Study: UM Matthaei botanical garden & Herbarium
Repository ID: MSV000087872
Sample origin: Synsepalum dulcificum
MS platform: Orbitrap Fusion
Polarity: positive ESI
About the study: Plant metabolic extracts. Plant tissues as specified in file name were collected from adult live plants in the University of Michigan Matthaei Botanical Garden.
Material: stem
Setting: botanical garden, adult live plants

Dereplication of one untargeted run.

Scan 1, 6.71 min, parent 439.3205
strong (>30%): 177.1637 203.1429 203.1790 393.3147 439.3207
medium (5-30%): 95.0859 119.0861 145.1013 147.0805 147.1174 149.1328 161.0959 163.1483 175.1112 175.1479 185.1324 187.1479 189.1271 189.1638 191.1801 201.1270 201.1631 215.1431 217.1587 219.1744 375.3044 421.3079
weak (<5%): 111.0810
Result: Ion formula C29H43O3+; adduct and structure open.
Fragment ions: 95.0859: C7H11+; 111.0810: C7H11O+; 119.0861: C9H11+; 145.1013: C11H13+; 147.0805: C10H11O+; 147.1174: C11H15+; 149.1328: C11H17+; 161.0959: C11H13O+; 175.1112: C12H15O+; 185.1324: C14H17+; 189.1271: C13H17O+; 191.1801: C14H23+; 201.1270: C14H17O+; 203.1429: C14H19O+; 203.1790: C15H23+; 215.1431: C15H19O+; 217.1587: C15H21O+; 219.1744: C15H23O+; 375.3044: C28H39+ loss of CH2O2 + H2O; 393.3147: C28H41O+ loss of CH2O2; 439.3207: C29H43O3+ precursor

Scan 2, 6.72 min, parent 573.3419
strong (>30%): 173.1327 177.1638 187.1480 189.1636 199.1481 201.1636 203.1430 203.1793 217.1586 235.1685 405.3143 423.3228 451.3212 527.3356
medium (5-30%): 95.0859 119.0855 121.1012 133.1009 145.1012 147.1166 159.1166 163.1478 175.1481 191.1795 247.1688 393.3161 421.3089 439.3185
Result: Ion C33H49O8+, likely [M+H]+ of C33H48O8; structure open.
Fragment ions: 95.0859: C7H11+; 119.0855: C9H11+; 121.1012: C9H13+; 133.1009: C10H13+; 145.1012: C11H13+; 147.1166: C11H15+; 159.1166: C12H15+; 191.1795: C14H23+; 199.1481: C15H19+; 203.1430: C14H19O+; 203.1793: C15H23+; 217.1586: C15H21O+; 235.1685: C15H23O2+; 247.1688: C16H23O2+; 393.3161: C28H41O+ loss of C5H8O7; 405.3143: C29H41O+ loss of C4H8O7; 421.3089: C29H41O2+ loss of C4H8O6; 451.3212: C30H43O3+ loss of C3H6O5; 527.3356: C32H47O6+ loss of CH2O2

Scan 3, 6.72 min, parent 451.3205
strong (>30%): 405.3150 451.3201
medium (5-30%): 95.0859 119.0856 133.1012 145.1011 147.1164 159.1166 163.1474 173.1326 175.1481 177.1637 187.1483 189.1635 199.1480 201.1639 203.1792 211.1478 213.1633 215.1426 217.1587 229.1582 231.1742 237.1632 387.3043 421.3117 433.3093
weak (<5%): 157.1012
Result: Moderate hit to Dysolenticin B, CC(C)=CC1C=C(C2CCC3(C)C4=CCC5C(C)(C)C(=O)CCC5(C)C4CCC23C)C(=O)O1; C30H42O3 as [M+H]+. The formula is firmer than the structure. Class: Lipids and lipid-like molecules / Prenol lipids. Co-elutes with 2, which gives this ion as a fragment: possibly formed in the source.
Fragment ions: 119.0856: C9H11+; 133.1012: C10H13+; 145.1011: C11H13+; 147.1164: C11H15+; 157.1012: C12H13+; 159.1166: C12H15+; 199.1480: C15H19+; 203.1792: C15H23+; 211.1478: C16H19+; 213.1633: C16H21+; 217.1587: C15H21O+; 229.1582: C16H21O+; 231.1742: C16H23O+; 237.1632: C18H21+; 387.3043: C29H39+ loss of CH2O2 + H2O; 405.3150: C29H41O+ loss of CH2O2; 433.3093: C30H41O2+ loss of H2O; 451.3201: C30H43O3+ precursor

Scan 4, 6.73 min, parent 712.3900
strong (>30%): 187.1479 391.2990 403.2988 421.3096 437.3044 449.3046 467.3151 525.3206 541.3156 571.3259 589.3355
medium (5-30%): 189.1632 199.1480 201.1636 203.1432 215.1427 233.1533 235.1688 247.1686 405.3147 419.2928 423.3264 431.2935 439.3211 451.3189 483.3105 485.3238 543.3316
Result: Ion C36H58NO13+, likely [M+NH4]+ of C36H54O13; structure open.
Fragment ions: 199.1480: C15H19+; 203.1432: C14H19O+; 215.1427: C15H19O+; 233.1533: C15H21O2+; 235.1688: C15H23O2+; 247.1686: C16H23O2+; 391.2990: C28H39O+; 405.3147: C29H41O+; 421.3096: C29H41O2+; 423.3264: C29H43O2+; 437.3044: C29H41O3+; 439.3211: C29H43O3+; 451.3189: C30H43O3+; 467.3151: C30H43O4+; 483.3105: C30H43O5+; 543.3316: C32H47O7+ loss of C4H11NO6; 571.3259: C33H47O8+ loss of C3H11NO5; 589.3355: C33H49O9+ loss of C3H9NO4

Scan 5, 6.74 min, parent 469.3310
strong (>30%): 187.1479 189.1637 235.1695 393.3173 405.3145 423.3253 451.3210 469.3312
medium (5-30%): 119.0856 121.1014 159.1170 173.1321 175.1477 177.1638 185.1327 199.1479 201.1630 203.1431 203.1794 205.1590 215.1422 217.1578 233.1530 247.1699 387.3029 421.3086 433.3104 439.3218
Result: Ion formula C30H45O4+; adduct and structure open. Class: Prenol lipids.
Fragment ions: 119.0856: C9H11+; 121.1014: C9H13+; 159.1170: C12H15+; 185.1327: C14H17+; 199.1479: C15H19+; 203.1431: C14H19O+; 203.1794: C15H23+; 205.1590: C14H21O+; 215.1422: C15H19O+; 217.1578: C15H21O+; 233.1530: C15H21O2+; 235.1695: C15H23O2+; 247.1699: C16H23O2+; 393.3173: C28H41O+ loss of C2H4O3; 405.3145: C29H41O+ loss of CH2O2 + H2O; 421.3086: C29H41O2+ loss of CH4O2; 423.3253: C29H43O2+ loss of CH2O2; 433.3104: C30H41O2+ loss of 2 H2O; 439.3218: C29H43O3+ loss of CH2O; 451.3210: C30H43O3+ loss of H2O; 469.3312: C30H45O4+ precursor

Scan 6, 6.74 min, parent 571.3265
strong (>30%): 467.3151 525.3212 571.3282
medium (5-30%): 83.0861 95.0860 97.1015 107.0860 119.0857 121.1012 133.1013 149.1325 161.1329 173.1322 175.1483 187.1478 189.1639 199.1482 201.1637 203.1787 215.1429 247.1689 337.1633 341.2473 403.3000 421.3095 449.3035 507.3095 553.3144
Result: Ion formula C33H47O8+; adduct and structure open.
Fragment ions: 83.0861: C6H11+; 95.0860: C7H11+; 97.1015: C7H13+; 107.0860: C8H11+; 119.0857: C9H11+; 121.1012: C9H13+; 133.1013: C10H13+; 149.1325: C11H17+; 161.1329: C12H17+; 199.1482: C15H19+; 203.1787: C15H23+; 215.1429: C15H19O+; 247.1689: C16H23O2+; 337.1633: C18H25O6+; 341.2473: C23H33O2+; 403.3000: C29H39O+ loss of C4H8O7; 421.3095: C29H41O2+ loss of C4H6O6; 449.3035: C30H41O3+ loss of C3H6O5; 467.3151: C30H43O4+ loss of C3H4O4; 507.3095: C32H43O5+ loss of CH2O2 + H2O; 525.3212: C32H45O6+ loss of CH2O2; 553.3144: C33H45O7+ loss of H2O; 571.3282: C33H47O8+ precursor

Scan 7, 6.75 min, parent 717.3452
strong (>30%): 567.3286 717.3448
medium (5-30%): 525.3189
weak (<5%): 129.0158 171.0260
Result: Ion formula C36H54NaO13+; adduct and structure open.
Fragment ions: 129.0158: C3H6NaO4+; 171.0260: C5H8NaO5+; 567.3286: C32H48NaO7+ loss of C4H6O6; 717.3448: C36H54NaO13+ precursor

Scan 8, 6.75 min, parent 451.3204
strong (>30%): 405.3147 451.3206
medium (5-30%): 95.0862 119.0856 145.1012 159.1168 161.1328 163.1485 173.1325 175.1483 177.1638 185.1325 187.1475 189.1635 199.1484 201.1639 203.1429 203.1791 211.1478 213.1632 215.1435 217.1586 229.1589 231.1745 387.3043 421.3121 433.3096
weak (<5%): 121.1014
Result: [M+H]+ of C30H42O3. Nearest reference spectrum Dysolenticin B, CC(C)=CC1C=C(C2CCC3(C)C4=CCC5C(C)(C)C(=O)CCC5(C)C4CCC23C)C(=O)O1; the fit is partial, so an isomer is as likely. (Prenol lipids) May be an in-source fragment of 2.
Fragment ions: 119.0856: C9H11+; 121.1014: C9H13+; 145.1012: C11H13+; 159.1168: C12H15+; 161.1328: C12H17+; 185.1325: C14H17+; 199.1484: C15H19+; 203.1791: C15H23+; 211.1478: C16H19+; 213.1632: C16H21+; 217.1586: C15H21O+; 229.1589: C16H21O+; 231.1745: C16H23O+; 387.3043: C29H39+ loss of CH2O2 + H2O; 405.3147: C29H41O+ loss of CH2O2; 433.3096: C30H41O2+ loss of H2O; 451.3206: C30H43O3+ precursor

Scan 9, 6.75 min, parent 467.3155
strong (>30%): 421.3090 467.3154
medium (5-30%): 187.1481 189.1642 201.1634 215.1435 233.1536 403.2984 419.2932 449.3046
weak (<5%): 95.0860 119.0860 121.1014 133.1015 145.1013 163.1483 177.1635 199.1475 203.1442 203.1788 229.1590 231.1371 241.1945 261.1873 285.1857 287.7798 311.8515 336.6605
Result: Ion formula C30H43O4+; adduct and structure open.
Fragment ions: 95.0860: C7H11+; 119.0860: C9H11+; 121.1014: C9H13+; 133.1015: C10H13+; 145.1013: C11H13+; 199.1475: C15H19+; 203.1442: C14H19O+; 203.1788: C15H23+; 215.1435: C15H19O+; 229.1590: C16H21O+; 231.1371: C15H19O2+; 233.1536: C15H21O2+; 241.1945: C18H25+; 285.1857: C19H25O2+ loss of C11H18O2; 403.2984: C29H39O+ loss of CH2O2 + H2O; 419.2932: C29H39O2+ loss of CH4O2; 421.3090: C29H41O2+ loss of CH2O2; 449.3046: C30H41O3+ loss of H2O; 467.3154: C30H43O4+ precursor

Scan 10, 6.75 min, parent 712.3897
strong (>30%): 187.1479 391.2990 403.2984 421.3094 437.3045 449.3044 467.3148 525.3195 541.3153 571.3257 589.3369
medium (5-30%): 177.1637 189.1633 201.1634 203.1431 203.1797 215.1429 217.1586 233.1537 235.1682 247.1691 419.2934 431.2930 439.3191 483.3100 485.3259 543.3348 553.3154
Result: Ion formula C36H58NO13+; adduct and structure open.
Fragment ions: 203.1431: C14H19O+; 203.1797: C15H23+; 215.1429: C15H19O+; 217.1586: C15H21O+; 233.1537: C15H21O2+; 247.1691: C16H23O2+; 391.2990: C28H39O+; 421.3094: C29H41O2+; 437.3045: C29H41O3+; 439.3191: C29H43O3+; 467.3148: C30H43O4+; 483.3100: C30H43O5+; 485.3259: C30H45O5+; 553.3154: C33H45O7+ loss of C3H13NO6; 571.3257: C33H47O8+ loss of C3H11NO5; 589.3369: C33H49O9+ loss of C3H9NO4

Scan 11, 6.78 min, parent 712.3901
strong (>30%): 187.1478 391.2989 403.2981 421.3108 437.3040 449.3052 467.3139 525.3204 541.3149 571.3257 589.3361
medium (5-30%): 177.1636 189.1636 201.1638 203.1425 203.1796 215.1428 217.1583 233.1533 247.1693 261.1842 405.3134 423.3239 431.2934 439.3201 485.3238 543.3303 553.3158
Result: Ion C36H58NO13+, likely [M+NH4]+ of C36H54O13; structure open.
Fragment ions: 203.1425: C14H19O+; 203.1796: C15H23+; 215.1428: C15H19O+; 217.1583: C15H21O+; 233.1533: C15H21O2+; 247.1693: C16H23O2+; 261.1842: C17H25O2+; 391.2989: C28H39O+; 405.3134: C29H41O+; 421.3108: C29H41O2+; 437.3040: C29H41O3+; 439.3201: C29H43O3+; 467.3139: C30H43O4+; 543.3303: C32H47O7+ loss of C4H11NO6; 553.3158: C33H45O7+ loss of C3H13NO6; 571.3257: C33H47O8+ loss of C3H11NO5; 589.3361: C33H49O9+ loss of C3H9NO4

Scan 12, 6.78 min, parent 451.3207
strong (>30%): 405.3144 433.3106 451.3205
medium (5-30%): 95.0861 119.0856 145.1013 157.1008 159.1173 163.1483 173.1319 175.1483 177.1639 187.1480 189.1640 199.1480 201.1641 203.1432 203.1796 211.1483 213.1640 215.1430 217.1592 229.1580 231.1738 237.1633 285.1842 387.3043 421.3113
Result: Formula C30H42O3, ion [M+H]+. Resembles Dysolenticin B (CC(C)=CC1C=C(C2CCC3(C)C4=CCC5C(C)(C)C(=O)CCC5(C)C4CCC23C)C(=O)O1) but not peak for peak; possibly an isomer. Belongs to Lipids and lipid-like molecules / Prenol lipids.
Fragment ions: 119.0856: C9H11+; 145.1013: C11H13+; 157.1008: C12H13+; 159.1173: C12H15+; 199.1480: C15H19+; 203.1796: C15H23+; 211.1483: C16H19+; 213.1640: C16H21+; 217.1592: C15H21O+; 229.1580: C16H21O+; 231.1738: C16H23O+; 237.1633: C18H21+; 387.3043: C29H39+ loss of CH2O2 + H2O; 405.3144: C29H41O+ loss of CH2O2; 433.3106: C30H41O2+ loss of H2O; 451.3205: C30H43O3+ precursor

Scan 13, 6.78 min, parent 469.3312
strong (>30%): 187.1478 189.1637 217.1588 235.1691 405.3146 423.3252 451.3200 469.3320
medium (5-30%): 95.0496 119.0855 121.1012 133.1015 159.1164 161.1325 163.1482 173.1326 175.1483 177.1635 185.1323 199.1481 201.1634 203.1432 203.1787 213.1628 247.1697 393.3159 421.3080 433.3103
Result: Ion formula C30H45O4+; adduct and structure open. Class: Prenol lipids.
Fragment ions: 95.0496: C6H7O+; 119.0855: C9H11+; 121.1012: C9H13+; 133.1015: C10H13+; 159.1164: C12H15+; 161.1325: C12H17+; 185.1323: C14H17+; 199.1481: C15H19+; 203.1432: C14H19O+; 203.1787: C15H23+; 217.1588: C15H21O+; 235.1691: C15H23O2+; 247.1697: C16H23O2+; 393.3159: C28H41O+ loss of C2H4O3; 405.3146: C29H41O+ loss of CH2O2 + H2O; 423.3252: C29H43O2+ loss of CH2O2; 433.3103: C30H41O2+ loss of 2 H2O; 451.3200: C30H43O3+ loss of H2O; 469.3320: C30H45O4+ precursor

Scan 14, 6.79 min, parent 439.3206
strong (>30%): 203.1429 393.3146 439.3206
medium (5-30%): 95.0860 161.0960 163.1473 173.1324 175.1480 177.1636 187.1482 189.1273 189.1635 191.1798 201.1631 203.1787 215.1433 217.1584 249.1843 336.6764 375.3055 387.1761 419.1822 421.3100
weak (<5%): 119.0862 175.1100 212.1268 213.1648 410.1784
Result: Ion formula C29H43O3+; adduct and structure open.
Fragment ions: 95.0860: C7H11+; 119.0862: C9H11+; 161.0960: C11H13O+; 189.1273: C13H17O+; 191.1798: C14H23+; 203.1429: C14H19O+; 203.1787: C15H23+; 213.1648: C16H21+; 215.1433: C15H19O+; 217.1584: C15H21O+; 249.1843: C16H25O2+ loss of C13H18O; 375.3055: C28H39+ loss of CH2O2 + H2O; 393.3146: C28H41O+ loss of CH2O2; 421.3100: C29H41O2+ loss of H2O; 439.3206: C29H43O3+ precursor

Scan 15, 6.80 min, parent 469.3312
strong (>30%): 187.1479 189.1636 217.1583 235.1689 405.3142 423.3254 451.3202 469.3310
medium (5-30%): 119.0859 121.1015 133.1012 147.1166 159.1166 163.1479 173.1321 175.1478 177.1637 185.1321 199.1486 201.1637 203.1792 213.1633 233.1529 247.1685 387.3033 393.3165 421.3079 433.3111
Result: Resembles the [M+H]+ spectrum of Dysolenticin B (CC(C)=CC1C=C(C2CCC3(C)C4=CCC5C(C)(C)C(=O)CCC5(C)C4CCC23C)C(=O)O1, m/z 451.3207); the precursor differs by +H2O. Ion formula C30H45O4+. The scaffold is a hypothesis.
Fragment ions: 119.0859: C9H11+; 121.1015: C9H13+; 133.1012: C10H13+; 147.1166: C11H15+; 159.1166: C12H15+; 185.1321: C14H17+; 199.1486: C15H19+; 203.1792: C15H23+; 213.1633: C16H21+; 217.1583: C15H21O+; 235.1689: C15H23O2+; 247.1685: C16H23O2+; 387.3033: C29H39+ loss of CH6O4; 405.3142: C29H41O+ loss of CH2O2 + H2O; 423.3254: C29H43O2+ loss of CH2O2; 433.3111: C30H41O2+ loss of 2 H2O; 451.3202: C30H43O3+ loss of H2O; 469.3310: C30H45O4+ precursor

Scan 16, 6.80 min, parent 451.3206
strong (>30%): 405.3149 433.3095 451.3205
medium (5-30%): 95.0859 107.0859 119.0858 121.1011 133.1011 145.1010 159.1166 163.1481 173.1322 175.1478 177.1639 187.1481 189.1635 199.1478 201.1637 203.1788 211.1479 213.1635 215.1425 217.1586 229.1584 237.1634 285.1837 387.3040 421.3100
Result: [M+H]+ of C30H42O3. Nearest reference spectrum Dysolenticin B, CC(C)=CC1C=C(C2CCC3(C)C4=CCC5C(C)(C)C(=O)CCC5(C)C4CCC23C)C(=O)O1; the fit is partial, so an isomer is as likely. Belongs to Lipids and lipid-like molecules > Prenol lipids. Co-elutes with 13, which gives this ion as a fragment: possibly formed in the source.
Fragment ions: 107.0859: C8H11+; 119.0858: C9H11+; 121.1011: C9H13+; 133.1011: C10H13+; 145.1010: C11H13+; 159.1166: C12H15+; 199.1478: C15H19+; 203.1788: C15H23+; 211.1479: C16H19+; 213.1635: C16H21+; 217.1586: C15H21O+; 229.1584: C16H21O+; 237.1634: C18H21+; 387.3040: C29H39+ loss of CH2O2 + H2O; 405.3149: C29H41O+ loss of CH2O2; 433.3095: C30H41O2+ loss of H2O; 451.3205: C30H43O3+ precursor

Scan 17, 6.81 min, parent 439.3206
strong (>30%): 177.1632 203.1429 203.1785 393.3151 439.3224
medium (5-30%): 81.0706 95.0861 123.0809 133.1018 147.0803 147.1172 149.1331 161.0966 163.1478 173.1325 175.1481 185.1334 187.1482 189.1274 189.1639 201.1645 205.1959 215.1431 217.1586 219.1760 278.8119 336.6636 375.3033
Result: Ion formula C29H43O3+; adduct and structure open.
Fragment ions: 81.0706: C6H9+; 95.0861: C7H11+; 123.0809: C8H11O+; 133.1018: C10H13+; 147.0803: C10H11O+; 147.1172: C11H15+; 149.1331: C11H17+; 161.0966: C11H13O+; 185.1334: C14H17+; 189.1274: C13H17O+; 203.1429: C14H19O+; 205.1959: C15H25+; 215.1431: C15H19O+; 217.1586: C15H21O+; 375.3033: C28H39+ loss of CH2O2 + H2O; 393.3151: C28H41O+ loss of CH2O2; 439.3224: C29H43O3+ precursor

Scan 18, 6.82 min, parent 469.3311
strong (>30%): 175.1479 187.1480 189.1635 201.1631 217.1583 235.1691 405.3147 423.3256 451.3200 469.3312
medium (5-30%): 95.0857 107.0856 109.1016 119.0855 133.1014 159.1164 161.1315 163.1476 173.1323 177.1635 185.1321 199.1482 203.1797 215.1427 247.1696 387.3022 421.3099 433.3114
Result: Ion formula C30H45O4+; adduct and structure open. Class: Prenol lipids.
Fragment ions: 95.0857: C7H11+; 107.0856: C8H11+; 109.1016: C8H13+; 119.0855: C9H11+; 133.1014: C10H13+; 159.1164: C12H15+; 185.1321: C14H17+; 199.1482: C15H19+; 203.1797: C15H23+; 215.1427: C15H19O+; 217.1583: C15H21O+; 235.1691: C15H23O2+; 247.1696: C16H23O2+; 405.3147: C29H41O+ loss of CH2O2 + H2O; 421.3099: C29H41O2+ loss of CH4O2; 423.3256: C29H43O2+ loss of CH2O2; 433.3114: C30H41O2+ loss of 2 H2O; 451.3200: C30H43O3+ loss of H2O; 469.3312: C30H45O4+ precursor

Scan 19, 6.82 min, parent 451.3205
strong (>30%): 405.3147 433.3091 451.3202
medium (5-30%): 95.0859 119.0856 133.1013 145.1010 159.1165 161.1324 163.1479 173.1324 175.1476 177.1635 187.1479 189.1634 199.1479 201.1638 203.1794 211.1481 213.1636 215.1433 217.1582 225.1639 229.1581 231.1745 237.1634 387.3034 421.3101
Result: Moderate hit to Dysolenticin B, CC(C)=CC1C=C(C2CCC3(C)C4=CCC5C(C)(C)C(=O)CCC5(C)C4CCC23C)C(=O)O1; C30H42O3 as [M+H]+. The formula is firmer than the structure. Compound class: Lipids and lipid-like molecules > Prenol lipids. May be an in-source fragment of 13.
Fragment ions: 119.0856: C9H11+; 133.1013: C10H13+; 145.1010: C11H13+; 159.1165: C12H15+; 161.1324: C12H17+; 199.1479: C15H19+; 203.1794: C15H23+; 211.1481: C16H19+; 213.1636: C16H21+; 217.1582: C15H21O+; 225.1639: C17H21+; 229.1581: C16H21O+; 231.1745: C16H23O+; 237.1634: C18H21+; 387.3034: C29H39+ loss of CH2O2 + H2O; 405.3147: C29H41O+ loss of CH2O2; 433.3091: C30H41O2+ loss of H2O; 451.3202: C30H43O3+ precursor

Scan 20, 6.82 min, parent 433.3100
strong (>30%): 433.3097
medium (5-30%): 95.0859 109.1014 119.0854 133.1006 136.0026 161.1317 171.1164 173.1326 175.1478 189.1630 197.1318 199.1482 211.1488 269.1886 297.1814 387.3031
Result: Ion formula C30H41O2+; adduct and structure open.
Fragment ions: 95.0859: C7H11+; 109.1014: C8H13+; 119.0854: C9H11+; 133.1006: C10H13+; 161.1317: C12H17+; 171.1164: C13H15+; 197.1318: C15H17+; 199.1482: C15H19+; 211.1488: C16H19+; 387.3031: C29H39+ loss of CH2O2; 433.3097: C30H41O2+ precursor

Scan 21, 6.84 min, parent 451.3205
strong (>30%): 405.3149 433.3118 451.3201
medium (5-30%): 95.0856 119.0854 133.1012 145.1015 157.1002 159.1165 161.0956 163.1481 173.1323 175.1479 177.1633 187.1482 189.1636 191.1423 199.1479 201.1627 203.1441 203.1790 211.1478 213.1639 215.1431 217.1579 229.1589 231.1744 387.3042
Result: Formula C30H42O3, ion [M+H]+. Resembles Dysolenticin B (CC(C)=CC1C=C(C2CCC3(C)C4=CCC5C(C)(C)C(=O)CCC5(C)C4CCC23C)C(=O)O1) but not peak for peak; possibly an isomer. Compound class: Prenol lipids. Co-elutes with 15, which gives this ion as a fragment: possibly formed in the source.
Fragment ions: 119.0854: C9H11+; 133.1012: C10H13+; 145.1015: C11H13+; 159.1165: C12H15+; 199.1479: C15H19+; 203.1790: C15H23+; 211.1478: C16H19+; 213.1639: C16H21+; 217.1579: C15H21O+; 229.1589: C16H21O+; 231.1744: C16H23O+; 387.3042: C29H39+ loss of CH2O2 + H2O; 405.3149: C29H41O+ loss of CH2O2; 433.3118: C30H41O2+ loss of H2O; 451.3201: C30H43O3+ precursor

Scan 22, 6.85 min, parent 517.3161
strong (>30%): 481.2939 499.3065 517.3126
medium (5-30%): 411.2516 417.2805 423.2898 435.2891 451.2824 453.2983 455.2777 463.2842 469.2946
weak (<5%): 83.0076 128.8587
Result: No annotation.
